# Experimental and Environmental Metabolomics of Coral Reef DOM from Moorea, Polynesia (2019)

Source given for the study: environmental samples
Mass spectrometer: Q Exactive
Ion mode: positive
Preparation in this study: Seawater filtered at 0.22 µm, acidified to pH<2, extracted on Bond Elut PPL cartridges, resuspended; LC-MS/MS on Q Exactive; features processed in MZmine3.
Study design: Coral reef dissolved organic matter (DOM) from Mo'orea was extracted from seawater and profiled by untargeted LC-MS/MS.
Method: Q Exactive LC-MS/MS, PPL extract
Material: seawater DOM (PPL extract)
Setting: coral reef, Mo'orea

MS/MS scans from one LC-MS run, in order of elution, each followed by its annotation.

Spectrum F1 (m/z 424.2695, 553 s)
strong (>30%): 89.060 133.086
medium (5-30%): 85.101 [C6H13+] 117.091 [C6H13O2+] 143.086 [C11H11+] 177.112 189.091 [C12H13O2+] 239.149 [C10H23O6+] 257.248 [C16H33O2+] 407.337
weak (<5%): 97.101 107.070 151.097 195.123 389.191 406.310
Assignment: Likely formula C23H34O6 ([M+NH4]+, ion C23H38NO6+). Confidence 0.95.

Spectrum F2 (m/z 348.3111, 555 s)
strong (>30%): 118.086 [C5H12NO2+] 348.312 [precursor]
medium (5-30%): 88.076 [C4H10NO+] 144.102 [C7H14NO2+] 162.113 [C7H16NO3+]
weak (<5%): 85.065 100.076 [C5H10NO+] 102.091 [C5H12NO+] 116.107 221.115 330.301 [C19H40NO3+ (loss of H2O)] 331.191
Assignment: The ion is C19H42NO4+. Confidence 1.00.

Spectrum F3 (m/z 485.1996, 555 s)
strong (>30%): 425.179 [C19H30NaO9+ (loss of C2H4O2)] 485.200 [precursor]
medium (5-30%): 101.060 [C5H9O2+] 325.126 [C14H22NaO7+] 353.121 [C15H22NaO8+] 385.147 [C16H26NaO9+]
weak (<5%): 253.068 [C10H14NaO6+] 313.090 341.121 [C14H22NaO8+] 413.142 [C17H26NaO10+ (loss of C4H8O)]
Assignment: Likely formula C21H34O11 ([M+Na]+, ion C21H34NaO11+). Confidence 0.97.

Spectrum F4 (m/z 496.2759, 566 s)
strong (>30%): 143.107 [C8H15O2+] 157.013 [C6H5O5+] 285.134 355.176
medium (5-30%): 85.065 [C5H9O+] 115.075 [C6H11O2+] 129.018 [C5H5O4+] 139.003 185.081 [C9H13O4+] 211.060 [C10H11O5+] 213.076 [C10H13O5+] 303.144 [C14H23O7+] 345.155 415.197 [C20H31O9+ (loss of C2H11NO2)]
weak (<5%): 89.060 113.023 125.096 203.091 217.035 [C8H9O7+] 267.123
Assignment: Likely formula C22H38O11 ([M+NH4]+, ion C22H42NO11+). Class: Carboxylic acids and derivatives. Confidence 0.97.

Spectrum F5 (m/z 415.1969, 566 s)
strong (>30%): 139.003 143.107 [C8H15O2+] 157.013 [C6H5O5+] 355.176 [C18H27O7+ (loss of C2H4O2)]
medium (5-30%): 81.070 [C6H9+] 85.029 [C4H5O2+] 95.086 [C7H11+] 99.081 [C6H11O+] 101.060 [C5H9O2+] 107.086 [C8H11+] 109.101 [C8H13+] 113.024 [C5H5O3+] 125.096 [C8H13O+] 129.018 [C5H5O4+] 175.024 [C6H7O6+] 185.081 [C9H13O4+] 211.060 [C10H11O5+] 213.076 [C10H13O5+] 267.123 [C14H19O5+] 268.126 285.134 [C14H21O6+] 286.137
Assignment: The ion is C20H31O9+. Confidence 0.98.

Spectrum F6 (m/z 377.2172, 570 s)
strong (>30%): 129.018 [C5H5O4+] 185.081 [C9H13O4+]
medium (5-30%): 139.003 157.013 [C6H5O5+]
weak (<5%): 111.008 [C5H3O3+] 183.065 259.154 341.196 [C18H29O6+ (loss of 2 H2O)]
Assignment: Likely formula C18H32O8 ([M+H]+, ion C18H33O8+). Confidence 1.00.

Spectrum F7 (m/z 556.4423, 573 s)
strong (>30%): 89.060 [C4H9O2+] 133.086 [C6H13O3+]
medium (5-30%): 85.101 [C6H13+] 87.044 [C4H7O2+] 117.091 [C6H13O2+] 177.112 [C8H17O4+] 257.248 [C16H33O2+] 539.416 [C28H59O9+ (loss of NH3)]
weak (<5%): 97.101 101.060 [C5H9O2+] 111.117 221.138 301.275 [C18H37O3+] 371.229 [C16H35O9+]
Assignment: The ion is C28H62NO9+. Confidence 1.00.

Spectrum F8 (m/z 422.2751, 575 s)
strong (>30%): 129.018 [C5H5O4+] 185.081 [C9H13O4+]
medium (5-30%): 157.013 [C6H5O5+] 203.091 [C9H15O5+] 257.138 259.154 [C13H23O5+] 341.196 [C18H29O6+ (loss of C2H11NO2)] 359.208 [C18H31O7+ (loss of C2H9NO)]
weak (<5%): 101.060 [C5H9O2+] 139.003 183.066 213.076 [C10H13O5+] 303.144 305.160 405.232
Assignment: Likely formula C20H36O8 ([M+NH4]+, ion C20H40NO8+). Confidence 0.98.

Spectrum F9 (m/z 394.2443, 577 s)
strong (>30%): 129.018 [C5H5O4+] 185.081 [C9H13O4+]
medium (5-30%): 139.003 157.013 [C6H5O5+] 203.092 [C9H15O5+] 259.154 [C13H23O5+] 341.196 [C18H29O6+ (loss of 2 H2O + NH3)] 359.208 [C18H31O7+ (loss of H2O + NH3)] 376.301
weak (<5%): 111.008 [C5H3O3+] 183.065 213.076
Assignment: Likely formula C18H32O8 ([M+NH4]+, ion C18H36NO8+). Confidence 1.00.

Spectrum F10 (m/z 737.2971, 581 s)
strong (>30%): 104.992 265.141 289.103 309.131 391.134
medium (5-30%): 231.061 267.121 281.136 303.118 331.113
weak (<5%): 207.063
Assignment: No annotation.

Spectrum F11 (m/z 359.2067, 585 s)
strong (>30%): 139.003 157.013 [C6H5O5+]
medium (5-30%): 129.018 [C5H5O4+] 158.060 184.061 185.081 [C9H13O4+] 213.076 [C10H13O5+] 240.123 285.133 [C14H21O6+ (loss of C4H10O)] 341.197 [C18H29O6+ (loss of H2O)] 341.304
weak (<5%): 81.070 101.060 [C5H9O2+] 111.008 [C5H3O3+] 146.060 202.051 211.060
Assignment: The ion is C18H31O7+. Confidence 1.00.

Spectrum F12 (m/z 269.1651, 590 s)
strong (>30%): 148.076 [C9H10NO+ (piece *C(=O)c1ccc(N(C)C)cc1)] 269.165 [precursor]
medium (5-30%): 254.142 [C16H18N2O+•]
Assignment: [M+H]+, C17H20N2O, CN(C)c1ccc(C(=O)c2ccc(N(C)C)cc2)cc1, Michler`s ketone [level 2]

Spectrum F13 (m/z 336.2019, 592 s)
strong (>30%): 129.018 [C5H5O4+] 143.034 [C6H7O4+] 185.081
medium (5-30%): 217.107 [C10H17O5+] 259.154 [C13H23O5+ (loss of C2H7NO2)]
weak (<5%): 101.023 111.008 [C5H3O3+] 119.034 139.003 157.013 [C6H5O5+] 171.029
Assignment: Likely formula C15H26O7 ([M+NH4]+, ion C15H30NO7+). Class: Carboxylic acids and derivatives. Confidence 1.00.
Structure candidates for C15H26O7 [M+NH4]+, most likely first: CCCCOC(=O)CC(O)(CC(=O)OCCCC)C(=O)OC (in silico) (8%); CCCCOC(=O)CC(O)(CC(=O)OC)C(=O)OCCCC (in silico) (4%); not listed (88%)

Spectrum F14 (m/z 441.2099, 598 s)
strong (>30%): 441.210 [precursor]
medium (5-30%): 281.136 [C13H22NaO5+] 309.131 [C14H22NaO6+] 381.189 [C18H30NaO7+ (loss of C2H4O2)]
weak (<5%): 207.063 [C9H12NaO4+] 297.131 [C13H22NaO6+] 325.126 327.142 [C14H24NaO7+] 369.153 [C16H26NaO8+ (loss of C4H8O)] 423.340
Assignment: Likely formula C20H34O9 ([M+Na]+, ion C20H34NaO9+). Confidence 0.92.

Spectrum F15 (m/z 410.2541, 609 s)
strong (>30%): 181.101 [C14H13+] 199.112 [C14H15O+]
medium (5-30%): 117.091 [C6H13O2+] 155.086 [C12H11+] 157.101 [C12H13+] 171.117 [C13H15+] 199.169 [C12H23O2+] 227.107 231.138 [C15H19O2+] 243.138 271.133 303.160 333.206 [C20H29O4+ (loss of C2H7NO2)] 379.212 [C21H31O6+ (loss of CH5N)] 392.332
weak (<5%): 129.070 185.096 273.149 361.202 [C21H29O5+ (loss of CH7NO)] 393.228
Assignment: Likely formula C22H32O6 ([M+NH4]+, ion C22H36NO6+). Confidence 0.90.

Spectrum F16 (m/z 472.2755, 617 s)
strong (>30%): 472.275 [precursor]
medium (5-30%): 134.097 [C9H12N+] 238.147 [C16H18N2+•] 239.155 [C16H19N2+] 306.128 [C23H16N+] 335.155 [C24H19N2+] 351.186 [C25H23N2+] 365.202 [C26H25N2+] 456.244 [C32H30N3+ (loss of CH4)] 457.252 [C32H31N3+•]
weak (<5%): 120.081 [C8H10N+] 223.124 [C15H15N2+] 237.139 [C16H17N2+] 244.112 [C18H14N+] 253.170 [C17H21N2+] 258.128 [C19H16N+] 336.162 337.170 [C24H21N2+] 338.178 [C24H22N2+•] 349.170 [C25H21N2+] 350.178 413.202 [C30H25N2+ (loss of C3H9N)]
Assignment: Likely formula C33H33N3 ([M+H]+, ion C33H34N3+). Confidence 0.92.
Structure candidates for C33H33N3 [M+H]+, most likely first: CN(C)c1ccc(C(c2ccc(N(C)C)cc2)c2ccc(Nc3ccccc3)c3ccccc23)cc1 (50%); not listed (50%)

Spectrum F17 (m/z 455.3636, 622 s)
strong (>30%): 160.039 [C9H6NO2+] 188.071 [C11H10NO2+] 455.364 [precursor]
Assignment: The ion is C29H47N2O2+. Confidence 0.91.
Structure candidates for C29H46N2O2 [M+H]+, most likely first: CCCCCCCCC=CCCCCCCCCNC(Cc1c[nH]c2ccccc12)C(=O)O (10%); not listed (90%)

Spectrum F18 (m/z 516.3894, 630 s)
strong (>30%): 89.060 133.086 359.207 [C18H31O7+] 471.332 [C26H47O7+ (loss of C2H7N)] 516.390 [precursor]
medium (5-30%): 121.065 [C8H9O+] 147.081 [C10H11O+] 165.091 [C10H13O2+] 177.112 209.117 [C12H17O3+] 233.190 [C16H25O+] 277.217 [C18H29O2+]
weak (<5%): 87.044 [C4H7O2+] 93.070 [C7H9+] 118.042 149.096 271.154 [C14H23O5+] 315.181 321.243
Assignment: Likely formula C28H50O7 ([M+NH4]+, ion C28H54NO7+). Confidence 0.92.

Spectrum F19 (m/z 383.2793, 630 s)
strong (>30%): 89.060 121.065 [C8H9O+] 165.091 [C10H13O2+] 271.154 [C14H23O5+]
medium (5-30%): 93.070 [C7H9+] 133.086 147.081 [C10H11O+] 177.113 209.117 [C12H17O3+] 233.190 [C16H25O+] 277.217 [C18H29O2+]
weak (<5%): 91.054 95.049 183.102 [C10H15O3+]
Assignment: The ion is C22H39O5+. Class: Benzene and substituted derivatives. Possibly formed in the source. Confidence 1.00.

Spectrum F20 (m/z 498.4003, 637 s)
strong (>30%): 89.060 [C4H9O2+] 133.086 [C6H13O3+]
medium (5-30%): 85.101 [C6H13+] 87.044 [C4H7O2+] 117.091 [C6H13O2+] 131.071 [C6H11O3+] 131.107 [C7H15O2+] 177.112 [C8H17O4+] 229.217 [C14H29O2+] 255.171 256.174 273.244 327.202 [C14H31O8+]
weak (<5%): 83.086 91.054 [C7H7+] 95.086 109.101 121.101 195.123 481.373 [C25H53O8+ (loss of NH3)]
Assignment: Likely formula C25H52O8 ([M+NH4]+, ion C25H56NO8+). Class: Organooxygen compounds. Confidence 0.95.
